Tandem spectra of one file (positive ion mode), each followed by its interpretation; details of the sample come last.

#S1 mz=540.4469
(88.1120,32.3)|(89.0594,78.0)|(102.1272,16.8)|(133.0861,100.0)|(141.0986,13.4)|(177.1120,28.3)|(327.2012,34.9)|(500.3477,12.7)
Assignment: The ion is C28H62NO8+. It comes off at 20.5 min. Energy setting: 30.
Assigned peaks: 327.2012 = C14H31O8+

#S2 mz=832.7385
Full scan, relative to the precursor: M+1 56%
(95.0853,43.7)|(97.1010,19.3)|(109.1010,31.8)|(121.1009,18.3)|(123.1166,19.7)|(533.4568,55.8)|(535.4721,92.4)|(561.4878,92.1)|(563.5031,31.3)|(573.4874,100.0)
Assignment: [M+NH4]+ of TG 49:3, C52H94O6 (rule-based lipid annotation). Sum composition; the individual chains are not resolved. It comes off at 20.5 min. Energy setting: 30.
Assigned peaks: 95.0853 = C7H11+; 97.1010 = C7H13+; 109.1010 = C8H13+; 121.1009 = C9H13+; 123.1166 = C9H15+; 533.4568 = C34H61O4+; 535.4721 = C34H63O4+; 561.4878 = C36H65O4+; 563.5031 = C36H67O4+; 573.4874 = C37H65O4+

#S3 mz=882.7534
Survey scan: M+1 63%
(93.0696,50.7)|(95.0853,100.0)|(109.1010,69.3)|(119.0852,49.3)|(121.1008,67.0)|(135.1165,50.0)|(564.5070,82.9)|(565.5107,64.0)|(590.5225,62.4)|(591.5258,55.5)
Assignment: Best ion formula, uncertain: C56H100NO6+. It comes off at 20.5 min. Energy setting: 30.
Assigned peaks: 93.0696 = C7H9+; 95.0853 = C7H11+; 109.1010 = C8H13+; 119.0852 = C9H11+; 121.1008 = C9H13+; 135.1165 = C10H15+

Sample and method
Species: Caenorhabditis elegans
Instrument: Thermo Orbitrap ID-X Tribrid
Sample metadata: material: whole worms (day 1 adults); method: positive mode lipidomics, C18; time: day 1 adult; medium: NGM plates with OP50, 51 mM NaCl; genotype: osm-8(dr170) ptr-23(dr180) double mutant; chromatography: Reversed phase; Thermo Accucore Vanquish C18+ UHPLC (100 x 2.1mm, 1.5um)
Data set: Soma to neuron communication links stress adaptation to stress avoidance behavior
